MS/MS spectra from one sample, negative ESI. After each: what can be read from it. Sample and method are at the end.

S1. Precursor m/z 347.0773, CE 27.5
347.0775 (100)(precursor) 243.0297 (40)(C13H7O5- (C4H8O3 lost)) 271.0250 (29) 270.0170 (10) 285.0405 (8)(C15H9O6- (C2H6O2 lost)) 332.0541 (8)(C16H12O8-•) 59.0124 (6) 272.0319 (5) 244.0365 (5) 215.0345 (5)(C12H7O4- (C5H8O4 lost)) 287.0560 (4)(C15H11O6- (C2H4O2 lost)) 71.0124 (3) 242.0217 (3) 284.0327 (2) 299.0572 (2)(C16H11O6- (CH4O2 lost)) 101.0230 (2) 227.0351 (2)(C13H7O4- (C4H8O4 lost)) 255.0293 (2) 153.0181 (2) 179.0347 (2)(C9H7O4- (C8H8O4 lost)) 109.0286 (2)(C6H5O2-) 173.0445 (2) 89.0231 (2) 99.0803 (2)
What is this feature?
Ion C17H15O8-, likely [M-H]- of C17H16O8; structure open. Estimated probability 0.98.

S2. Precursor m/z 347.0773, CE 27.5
347.0774 (100)(precursor) 243.0297 (37)(C13H7O5- (C4H8O3 lost)) 271.0249 (27) 270.0171 (11) 285.0405 (9)(C15H9O6- (C2H6O2 lost)) 332.0539 (7)(C16H12O8-•) 272.0318 (6) 244.0364 (6) 299.0562 (5)(C16H11O6- (CH4O2 lost)) 284.0325 (5)(C15H8O6-•) 215.0343 (4)(C12H7O4- (C5H8O4 lost)) 287.0562 (4)(C15H11O6- (C2H4O2 lost)) 242.0218 (3) 256.0376 (3) 227.0342 (3) 255.0296 (2) 228.0421 (2) 257.0452 (1)(C14H9O5- (C3H6O3 lost))
What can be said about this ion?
Ion C17H15O8-, likely [M-H]- of C17H16O8; structure open. Estimated probability 0.99.

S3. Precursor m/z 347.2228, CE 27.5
347.2227 (100)(precursor) 303.2331 (77)(C20H31O2- (CO2 lost)) 119.0489 (21) 107.0489 (20) 301.2175 (20)(C20H29O2- (CH2O2 lost)) 173.0447 (11) 121.0282 (7) 304.2365 (6) 93.0332 (6) 303.2636 (4) 106.0411 (4)
What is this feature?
Ion formula C21H31O4-; adduct and structure open. Estimated probability 0.99.

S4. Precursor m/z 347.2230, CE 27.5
303.2331 (100)(C20H31O2- (CO2 lost)) 347.2231 (75)(precursor) 121.0646 (10) 173.0446 (8) 119.0489 (8) 304.2366 (5) 121.0282 (5)
What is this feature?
Ion formula C21H31O4-; adduct and structure open. Estimated probability 0.99.

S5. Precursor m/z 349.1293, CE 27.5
287.1291 (100)(C17H19O4- (CH2O3 lost)) 349.1294 (57)(precursor) 243.1389 (32)(C16H19O2- (C2H2O5 lost)) 305.1397 (25)(C17H21O5- (CO2 lost)) 215.1438 (22)(C15H19O- (C3H2O6 lost)) 223.0972 (20)(C12H15O4- (C6H6O3 lost)) 233.1544 (14)(C15H21O2- (C3O5 lost)) 186.0679 (12)(C12H10O2-•) 149.0598 (12) 261.1495 (10)(C16H21O3- (C2O4 lost)) 171.0443 (10) 185.0601 (9)(C12H9O2- (C6H12O5 lost)) 231.1024 (9)(C14H15O3- (C4H6O4 lost)) 331.1181 (7)(C18H19O6- (H2O lost)) 288.1317 (7) 160.0158 (7) 259.1335 (6)(C16H19O3- (C2H2O4 lost)) 204.1144 (5) 59.0123 (5) 225.1285 (5)(C16H17O- (C2H4O6 lost)) 230.0574 (5) 147.0439 (5) 158.0726 (5) 87.0073 (4) 145.0282 (4) 231.1381 (4) 174.0315 (4) 205.1595 (4)
What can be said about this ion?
Ion C18H21O7-, likely [M-H]- of C18H22O7; structure open. Estimated probability 0.99.
Ranked candidates for C18H22O7 [M-H]-: 21% CC1C(=O)OC2CC34C5CC(C(C)(C)C)C3C(=O)OC4(C(=O)O5)C21O; 19% CC1=C2C(OC1=O)C(O)C13C4CC(C(C)(C)C)C1C(O)OC23C(=O)O4; 5% CCC(C)C1=C2C(=O)OC3(C)C(=O)C=C4CC(C)OC(O1)C4(O)C23O; 4% Botryoanhydride, CCCC1C2C(=O)OC(=O)C23CCC12C(=O)OC(=O)C2CC(C)C3O; 3% CCC1C=C2C(=O)OC(=O)C2(C)CC2=C(C(=O)OC2O)C(O)C1CC (in silico); 48% something else

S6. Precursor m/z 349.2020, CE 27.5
349.2022 (100)(precursor) 331.1916 (32)(C20H27O4- (H2O lost)) 59.0124 (7) 255.1755 (6)(C18H23O- (C2H6O4 lost)) 257.1913 (6)(C18H25O- (C2H4O4 lost)) 301.1805 (4)(C19H25O3- (CH4O2 lost)) 83.0488 (3) 57.0332 (3) 283.1696 (3) 332.1949 (3) 139.0753 (2) 269.1912 (2)(C19H25O- (CH4O4 lost)) 285.1861 (2)(C19H25O2- (CH2O2 + H2O lost)) 230.0947 (2) 121.0645 (2) 287.2026 (2)(C19H27O2- (CH2O3 lost)) 267.1756 (2)(C19H23O- (CH6O4 lost)) 239.1809 (2)(C18H23- (C2H6O5 lost)) 219.1385 (1)(C14H19O2- (C6H10O3 lost)) 97.0644 (1) 287.1290 (1)(C17H19O4- (C3H10O lost))
What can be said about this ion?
Ion formula C20H29O5-; adduct and structure open. Likely class: Prenol lipids. Estimated probability 1.00.

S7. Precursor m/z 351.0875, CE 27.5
336.0641 (100)(C19H12O6-•) 351.0875 (99)(precursor) 265.0506 (79)(C16H9O4- (C4H6O2 lost)) 293.0457 (59)(C17H9O5- (C3H6O lost)) 321.0406 (32) 308.0691 (13)(C18H12O5-•) 237.0554 (9)(C15H9O3- (C5H6O3 lost)) 280.0740 (6) 337.0675 (6) 209.0598 (5) 221.0607 (4)(C15H9O2- (C5H6O4 lost))
What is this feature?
Ion C20H15O6-, likely [M-H]- of C20H16O6; structure open. Estimated probability 0.99.
Ranked candidates for C20H16O6 [M-H]-: 29% COc1cc(-c2c3c(cc4cc(OC)c(O)cc24)OC(=O)C3)ccc1O; 17% COc1cc(C2=CC(=O)C=C(c3ccc(O)c(OC)c3)C2=O)ccc1O; 6% Fendleryl A, COC1=C(c2ccc(OC)cc2)C(=O)C(O)=C(c2ccc(O)cc2)C1=O; 48% something else

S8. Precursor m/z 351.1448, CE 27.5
351.1451 (100)(precursor) 245.1543 (22)(C16H21O2- (C2H2O5 lost)) 333.1347 (17)(C18H21O6- (H2O lost)) 307.1558 (17)(C17H23O5- (CO2 lost)) 159.0441 (14) 72.9916 (13) 216.1149 (12)(C14H16O2-•) 235.1701 (11)(C15H23O2- (C3O5 lost)) 260.1057 (10)(C15H16O4-•) 113.0231 (10) 177.1273 (10) 149.0596 (8) 271.1345 (8)(C17H19O3- (CH4O4 lost)) 233.1181 (7)(C14H17O3- (C4H6O4 lost)) 279.1602 (7)(C16H23O4- (C2O3 lost)) 177.0547 (7) 179.1436 (7)(C12H19O- (C6H4O6 lost)) 217.1596 (6)(C15H21O- (C3H2O6 lost)) 305.1397 (5)(C17H21O5- (CH2O2 lost)) 289.1442 (5)(C17H21O4- (CH2O3 lost)) 207.1752 (5) 277.1448 (4)(C16H21O4- (C2H2O3 lost)) 203.0345 (4)(C11H7O4- (C7H16O3 lost)) 73.0280 (4) 233.1537 (4) 125.0231 (4) 95.0488 (4) 123.0801 (4) 263.1655 (4)(C16H23O3- (C2O4 lost)) 71.0487 (4) 227.1439 (3)(C16H19O- (C2H4O6 lost)) 207.1393 (3)(C13H19O2- (C5H4O5 lost)) 193.0504 (3)(C10H9O4- (C8H14O3 lost)) 141.0181 (3) 149.0237 (3)(C8H5O3-) 179.1066 (3)
What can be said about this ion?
Ion formula C18H23O7-; adduct and structure open. Estimated probability 0.99.

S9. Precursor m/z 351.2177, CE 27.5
351.2178 (100)(precursor) 233.1544 (30)(C15H21O2- (C5H10O3 lost)) 305.2122 (19)(C19H29O3- (CH2O2 lost)) 307.2280 (15)(C19H31O3- (CO2 lost)) 205.1593 (10)(C14H21O- (C6H10O4 lost)) 271.2070 (9)(C19H27O- (CH4O4 lost)) 101.0595 (5) 303.1968 (5)(C19H27O3- (CH4O2 lost)) 71.0488 (5) 217.1595 (4)(C15H21O- (C5H10O4 lost)) 275.2017 (4)(C18H27O2- (C2H4O3 lost)) 263.1654 (3)(C16H23O3- (C4H8O2 lost)) 289.2174 (3)(C19H29O2- (CH2O3 lost)) 59.0124 (2) 121.0281 (2) 245.1548 (2)(C16H21O2- (C4H10O3 lost)) 333.1346 (2) 119.0491 (2) 234.1572 (2) 287.2018 (2)(C19H27O2- (CH2O2 + H2O lost)) 235.1702 (1)(C15H23O2- (C5H8O3 lost)) 306.2148 (1) 106.0410 (1) 307.1551 (1)(C17H23O5- (C3H8 lost))
Identity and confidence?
Ion formula C20H31O5-; adduct and structure open. Estimated probability 1.00.

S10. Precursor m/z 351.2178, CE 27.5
351.2179 (100)(precursor) 307.2280 (67)(C19H31O3- (CO2 lost)) 305.2123 (24)(C19H29O3- (CH2O2 lost)) 191.1070 (12)(C12H15O2- (C8H16O3 lost)) 163.1119 (7) 285.1861 (5)(C19H25O2- (CH6O3 lost)) 308.2316 (4) 289.2179 (3)(C19H29O2- (CH2O3 lost))
Identity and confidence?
Ion formula C20H31O5-; adduct and structure open. Estimated probability 0.99.

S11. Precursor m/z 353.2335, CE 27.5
281.2486 (100)(C18H33O2- (C2O3 lost)) 309.2439 (52)(C19H33O3- (CO2 lost)) 263.2382 (36)(C18H31O- (C2H2O4 lost)) 108.0203 (34) 267.2328 (32)(C17H31O2- (C3H2O3 lost)) 98.0359 (28) 291.2336 (20)(C19H31O2- (CH2O3 lost)) 99.0438 (17) 81.0332 (15) 96.9587 (13) 249.2222 (12)(C17H29O- (C3H4O4 lost)) 84.0203 (11) 237.2221 (11)(C16H29O- (C4H4O4 lost)) 126.0310 (9) 173.0446 (9) 282.2525 (8) 265.2175 (6)(C17H29O2- (C3H4O3 lost)) 80.0252 (6) 239.2379 (6)(C16H31O- (C4H2O4 lost)) 122.0364 (5) 69.0331 (4) 59.0124 (4) 73.0280 (4) 211.2062 (4)(C14H27O- (C6H6O4 lost))
Annotation?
Ion formula C20H33O5-; adduct and structure open. Estimated probability 0.99.

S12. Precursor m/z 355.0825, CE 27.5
355.0825 (100)(precursor) 325.0717 (26)(C18H13O6- (CH2O lost)) 253.0868 (23)(C16H13O3- (C3H2O4 lost)) 281.0818 (23)(C17H13O4- (C2H2O3 lost)) 252.0789 (19)(C16H12O3-•) 147.0441 (12) 93.0331 (9) 267.0664 (9)(C16H11O4- (C3H4O3 lost)) 119.0490 (8) 121.0282 (8) 251.0712 (8)(C16H11O3- (C3H4O4 lost)) 239.0705 (6) 280.0742 (5)(C17H12O4-•) 237.0554 (5)(C15H9O3- (C4H6O4 lost)) 324.0645 (5)(C18H12O6-•) 238.0631 (4)(C15H10O3-•) 279.0658 (4)(C17H11O4- (C2H4O3 lost)) 223.0758 (4)(C15H11O2- (C4H4O5 lost)) 135.0441 (4) 59.0125 (4) 235.0760 (4)(C16H11O2- (C3H4O5 lost)) 109.0281 (3) 311.0565 (3)(C17H11O6- (C2H4O lost)) 195.0809 (3)(C14H11O- (C5H4O6 lost)) 159.0438 (2) 255.0671 (2)(C15H11O4- (C4H4O3 lost)) 293.0811 (2) 224.0832 (2) 210.0672 (2) 249.0561 (2)(C16H9O3- (C3H6O4 lost)) 312.0631 (2) 225.0919 (2)(C15H13O2- (C4H2O5 lost)) 211.0751 (2) 311.0927 (2)(C18H15O5- (CO2 lost)) 340.0943 (2) 221.0601 (2)
What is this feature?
Ion C19H15O7-, likely [M-H]- of C19H16O7; structure open. Estimated probability 0.99.

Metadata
Species named by the depositors: Ginkgo biloba
Instrument: Q Exactive
Study: Reference metabolome of Ginkgo biloba, several tissues, redundant spectra removed
